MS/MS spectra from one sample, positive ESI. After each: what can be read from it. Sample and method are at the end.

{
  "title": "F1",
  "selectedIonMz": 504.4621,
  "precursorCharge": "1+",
  "ms2": {"103.075": [100, "C5H11O2+"], "59.050": [23, "C3H7O+"], "87.044": [11, "C4H7O2+"], "71.086": [6, "C5H11+"], "119.070": [5, "C5H11O3+"], "107.070": 3, "89.060": 3, "57.070": 3, "219.196": 3}
}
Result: Best formula C29H58O5 as [M+NH4]+; not identified further. Retention time: 7.2 min.

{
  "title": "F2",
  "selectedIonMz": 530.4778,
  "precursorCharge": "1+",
  "ms2": {"103.075": [100, "C5H11O2+"], "59.050": [25, "C3H7O+"], "87.044": [12, "C4H7O2+"], "71.086": [7, "C5H11+"], "57.070": [5, "C4H9+"], "119.071": [4, "C5H11O3+"], "219.195": 3, "89.060": 3, "107.070": 2}
}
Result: C31H64NO5+ fits the precursor and fragments; [M+NH4]+ of C31H60O5. Structure not assigned. Retention time: 7.2 min.

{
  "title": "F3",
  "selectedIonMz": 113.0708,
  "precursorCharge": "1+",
  "ms2": {"83.061": [100, "C4H7N2+ loss of CH2O"], "113.071": [22, "precursor"], "54.034": [13, "C3H4N+ loss of C2H5NO"], "71.061": [9, "C3H7N2+ loss of C2H2O"], "69.045": [8, "C3H5N2+ loss of C2H4O"], "72.081": 6, "89.002": 4, "70.066": [4, "C4H8N+ loss of HNCO"], "95.061": 4, "98.007": 3, "96.081": 3}
}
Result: Ion formula C5H9N2O+; adduct and structure open. Estimated probability 1.00. Retention time: 7.2 min.
Possible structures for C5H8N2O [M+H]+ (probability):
- 0.24 2H-pyrimidin-1-ylmethanol, OCN1C=CC=NC1
- 0.03 N#CCCN1COC1 (in silico)
- 0.73 not listed

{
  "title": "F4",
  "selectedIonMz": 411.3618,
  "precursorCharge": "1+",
  "ms2": {"411.362": [100, "precursor"], "81.070": [22, "C6H9+"], "95.086": [9, "C7H11+"], "163.148": [6, "C12H19+"], "135.117": 6, "275.273": [5, "C20H35+"], "161.096": [5, "C11H13O+"], "71.086": [5, "C5H11+"], "69.070": [5, "C5H9+"], "109.101": [4, "C8H13+"], "57.070": [4, "C4H9+"], "85.101": [4, "C6H13+"], "175.112": [4, "C12H15O+"], "107.086": [4, "C8H11+"], "157.101": [4, "C12H13+"], "149.132": [3, "C11H17+"], "177.164": [3, "C13H21+"], "121.101": 3}
}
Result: Ion formula C29H47O+; adduct and structure open. Estimated probability 0.99. Retention time: 7.3 min.

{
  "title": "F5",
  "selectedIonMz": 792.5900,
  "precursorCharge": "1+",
  "ms2": {"792.598": [100, "precursor"], "99.044": [22, "C5H7O2+"], "95.086": [20, "C7H11+"], "119.086": [19, "C9H11+"], "59.050": [19, "C3H7O+"], "103.075": [18, "C5H11O2+"], "184.074": [17, "C5H15NO4P+"], "109.101": [17, "C8H13+"], "93.070": [16, "C7H9+"], "81.070": [14, "C6H9+"], "107.086": [10, "C8H11+"], "353.340": [10, "C23H45O2+"], "69.070": [10, "C5H9+"], "121.101": 10, "85.101": [8, "C6H13+"], "109.065": [8, "C7H9O+"], "83.086": [7, "C6H11+"], "97.101": [7, "C7H13+"]}
}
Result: Lipid: PC O-38:6 (C46H82NO7P, [M+H]+). Sum composition; the individual chains are not resolved. Retention time: 7.3 min.

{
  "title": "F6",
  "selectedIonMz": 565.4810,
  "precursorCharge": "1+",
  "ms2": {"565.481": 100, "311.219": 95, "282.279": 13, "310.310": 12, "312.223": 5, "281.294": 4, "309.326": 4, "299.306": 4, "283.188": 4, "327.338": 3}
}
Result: No confident match or formula. Retention time: 7.3 min.

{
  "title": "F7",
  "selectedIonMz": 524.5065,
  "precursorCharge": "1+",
  "ms2": {"250.253": [100, "C17H32N+"], "264.268": [25, "C18H34N+"], "268.263": [12, "C17H34NO+"], "238.253": [9, "C16H32N+"], "251.256": 8, "95.086": [5, "C7H11+"], "506.496": [5, "C33H64NO2+ loss of H2O"], "82.065": [4, "C5H8N+"], "81.070": 4, "282.278": 3, "252.269": 3, "109.101": 3, "69.070": 2, "57.070": 2, "67.055": 2, "135.117": 2, "121.101": 2, "71.086": 2}
}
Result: Ion C33H66NO3+, likely [M+H]+ of C33H65NO3; structure open. Estimated probability 0.97. Retention time: 7.3 min.

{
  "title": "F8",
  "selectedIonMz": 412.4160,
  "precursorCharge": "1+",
  "ms2": {"412.415": [100, "precursor"], "97.101": [46, "C7H13+"], "83.086": [46, "C6H11+"], "57.070": [42, "C4H9+"], "69.070": [37, "C5H9+"], "81.070": [34, "C6H9+"], "71.086": [34, "C5H11+"], "95.085": [29, "C7H11+"], "394.404": [29, "C26H52NO+ loss of H2O"], "370.394": 22, "111.117": [20, "C8H15+"], "85.101": [20, "C6H13+"], "109.101": [15, "C8H13+"], "135.117": 15, "55.055": [14, "C4H7+"], "125.133": [13, "C9H17+"], "149.132": [11, "C11H17+"], "163.148": [11, "C12H19+"]}
}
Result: Best ion formula, uncertain: C26H54NO2+. Estimated probability 0.81. Retention time: 7.4 min.

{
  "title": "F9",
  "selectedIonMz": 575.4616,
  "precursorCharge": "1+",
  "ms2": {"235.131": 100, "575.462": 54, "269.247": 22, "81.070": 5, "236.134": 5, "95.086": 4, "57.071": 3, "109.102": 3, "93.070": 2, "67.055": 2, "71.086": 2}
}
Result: No confident match or formula. Retention time: 7.4 min.

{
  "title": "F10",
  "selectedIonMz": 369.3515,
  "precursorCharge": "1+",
  "ms2": {"147.117": [100, "C11H15+"], "369.352": [95, "precursor"], "161.133": [79, "C12H17+"], "95.086": [67, "C7H11+"], "109.101": [67, "C8H13+"], "135.117": 61, "81.070": [53, "C6H9+"], "175.148": [34, "C13H19+"], "83.086": [31, "C6H11+"], "123.117": [31, "C9H15+"], "149.133": [30, "C11H17+"], "121.101": 28, "133.101": 27, "97.101": [26, "C7H13+"], "107.086": [26, "C8H11+"], "69.070": [22, "C5H9+"], "215.180": [21, "C16H23+"], "119.086": [20, "C9H11+"]}
}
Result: Ion formula C27H45+; adduct and structure open. Estimated probability 1.00. Retention time: 7.4 min.

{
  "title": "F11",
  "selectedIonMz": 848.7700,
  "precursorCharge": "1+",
  "ms2": {"575.504": [100, "C37H67O4+"], "95.086": [78, "C7H11+"], "81.070": [73, "C6H9+"], "109.101": [50, "C8H13+"], "57.070": [47, "C4H9+"], "67.055": [46, "C5H7+"], "551.503": [43, "C35H67O4+"], "71.086": [38, "C5H11+"], "83.086": [32, "C6H11+"], "85.101": [28, "C6H13+"], "69.070": [26, "C5H9+"], "123.117": [23, "C9H15+"], "576.506": 22, "121.101": 21, "97.101": [19, "C7H13+"], "93.070": [17, "C7H9+"], "577.516": 14, "55.055": [13, "C4H7+"]}
}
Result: triacylglycerol; TG 50:2; C53H98O6; [M+NH4]+. Retention time: 7.5 min.

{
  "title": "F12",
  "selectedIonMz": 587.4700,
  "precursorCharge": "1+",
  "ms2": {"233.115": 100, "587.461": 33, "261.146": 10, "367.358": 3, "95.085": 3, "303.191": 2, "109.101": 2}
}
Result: Unassigned. Retention time: 7.6 min.

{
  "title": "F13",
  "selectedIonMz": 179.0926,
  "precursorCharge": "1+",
  "ms2": {"137.082": [100, "C6H9N4+ loss of C2H2O"], "119.049": 31, "95.060": [18, "C5H7N2+ loss of C3H4N2O"], "179.093": [17, "precursor"], "58.066": [13, "C3H8N+"], "91.054": 10, "120.055": 6, "96.056": [5, "C4H6N3+ loss of C4H5NO"], "110.071": 3, "138.086": 3, "136.087": 3, "161.082": 3, "138.066": 3, "68.050": 3}
}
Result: Ion formula C8H11N4O+; adduct and structure open. Estimated probability 0.99. Retention time: 7.6 min.

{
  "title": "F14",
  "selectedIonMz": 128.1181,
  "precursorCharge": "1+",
  "ms2": {"111.092": [100, "C6H11N2+ loss of NH3"], "70.066": [29, "C4H8N+ loss of C2H6N2"], "128.118": [15, "precursor"], "85.076": [12, "C4H9N2+ loss of C2H5N"], "59.061": [8, "C2H7N2+ loss of C4H7N"], "58.066": [5, "C3H8N+ loss of C3H6N2"], "86.060": 5, "86.097": [4, "C5H12N+ loss of CH2N2"], "83.061": 4, "85.040": 3, "60.045": 3, "87.092": 3, "84.081": 2, "112.096": 2}
}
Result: Ion formula C6H14N3+; adduct and structure open. Estimated probability 1.00. Retention time: 7.6 min.
Possible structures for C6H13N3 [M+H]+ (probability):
- 0.10 2-(2-methyl-4,5-dihydroimidazol-1-yl)ethanamine, CC1=NCCN1CCN
- 0.90 not listed

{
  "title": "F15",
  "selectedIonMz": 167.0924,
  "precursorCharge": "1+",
  "ms2": {"125.082": [100, "C5H9N4+ loss of C2H2O"], "124.087": [25, "C6H10N3+ loss of HNCO"], "167.093": [14, "precursor"], "150.103": 5, "83.061": [4, "C4H7N2+ loss of C3H4N2O"], "109.076": 4, "126.086": 3}
}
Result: Ion C7H11N4O+, likely [M+H]+ of C7H10N4O; structure open. Estimated probability 0.95. Retention time: 7.6 min.
Possible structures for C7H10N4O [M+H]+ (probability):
- 0.06 CC(=O)Nc1nc(C)nc(C)n1 (in silico)
- 0.05 CC(=O)Nc1nnc(C)c(C)n1 (in silico)
- 0.04 N-[6-(methylamino)pyrimidin-4-yl]acetamide, CNc1cc(NC(C)=O)ncn1
- 0.85 not listed

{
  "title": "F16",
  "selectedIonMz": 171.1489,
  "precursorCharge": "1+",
  "ms2": {"171.149": [100, "precursor"], "89.071": [81, "C3H9N2O+ loss of C6H10"], "72.045": [49, "C3H6NO+ loss of C6H13N"], "83.086": [15, "C6H11+ loss of C3H8N2O"], "148.977": 7, "69.070": 3, "128.143": 3, "60.045": 3, "55.055": 3, "111.092": 2, "154.134": 2, "111.080": 2}
}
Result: Ion C9H19N2O+, likely [M+H]+ of C9H18N2O; structure open. Estimated probability 0.90. Retention time: 7.6 min.
Possible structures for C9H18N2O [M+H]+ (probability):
- 0.28 3-Cyclohexyl-1,1-dimethylurea, CN(C)C(=O)NC1CCCCC1
- 0.72 not listed

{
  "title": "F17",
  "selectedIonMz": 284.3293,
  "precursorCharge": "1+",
  "ms2": {"284.331": [100, "precursor"], "242.284": [45, "C16H36N+ loss of C3H6"], "243.288": 15, "57.070": [10, "C4H9+"], "71.086": [8, "C5H11+"], "85.101": [5, "C6H13+"], "60.081": [4, "C3H10N+"]}
}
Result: Ion formula C19H42N+; adduct and structure open. Estimated probability 1.00. Retention time: 7.7 min.

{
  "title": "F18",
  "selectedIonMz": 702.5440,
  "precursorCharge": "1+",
  "ms2": {"339.290": [100, "C21H39O3+"], "184.073": [45, "C5H15NO4P+"], "364.262": [26, "C18H39NO4P+"], "95.086": [24, "C7H11+"], "81.070": [24, "C6H9+"], "83.086": [23, "C6H11+"], "69.070": [22, "C5H9+"], "97.101": [17, "C7H13+"], "121.101": 16, "57.070": [16, "C4H9+"], "266.284": [15, "C18H36N+"], "135.117": 14, "109.101": [13, "C8H13+"], "67.055": [13, "C5H7+"], "71.086": [12, "C5H11+"], "93.070": [11, "C7H9+"], "107.086": [9, "C8H11+"], "85.101": [9, "C6H13+"]}
}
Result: Ion formula C39H77NO7P+; adduct and structure open. Estimated probability 1.00. Retention time: 7.7 min.

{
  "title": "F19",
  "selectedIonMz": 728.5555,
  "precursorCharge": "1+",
  "ms2": {"339.290": [100, "C21H39O3+"], "95.086": [34, "C7H11+"], "81.070": [31, "C6H9+"], "337.274": [31, "C21H37O3+"], "69.070": [24, "C5H9+"], "390.277": [24, "C20H41NO4P+"], "83.086": [24, "C6H11+"], "120.966": 22, "146.982": 21, "67.055": [20, "C5H7+"], "164.009": 18, "97.101": [18, "C7H13+"], "121.101": 18, "109.101": [18, "C8H13+"], "57.070": [17, "C4H9+"], "86.097": [14, "C5H12N+"], "93.070": [12, "C7H9+"], "184.073": [12, "C5H15NO4P+"]}
}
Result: Ion formula C41H79NO7P+; adduct and structure open. Likely class: Glycerophospholipids. Estimated probability 1.00. Retention time: 7.7 min.

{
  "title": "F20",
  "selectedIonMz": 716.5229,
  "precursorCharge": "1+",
  "ms2": {"575.504": [100, "C37H67O4+"], "95.086": [51, "C7H11+"], "81.070": [49, "C6H9+"], "184.073": [48, "C5H15NO4P+"], "67.055": [31, "C5H7+"], "109.101": [26, "C8H13+"], "57.070": [24, "C4H9+"], "71.086": [22, "C5H11+"], "83.086": [22, "C6H11+"], "69.070": [19, "C5H9+"], "576.507": 17, "97.101": [14, "C7H13+"], "123.117": [14, "C9H15+"], "85.101": [14, "C6H13+"], "93.070": [11, "C7H9+"], "121.101": 11, "195.003": 10, "55.055": [9, "C4H7+"]}
}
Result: Ion formula C39H75NO8P+; adduct and structure open. Likely class: Glycerophospholipids. Estimated probability 1.00. Retention time: 7.7 min.

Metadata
Organism: Homo sapiens
Instrument: Q Exactive
Clinical group: healthy
Method: C18 positive ESI, Q Exactive
Material: oral cavity
Extract: ethanol-water (9:1)
Project: Amerindians UrbanizationGradient
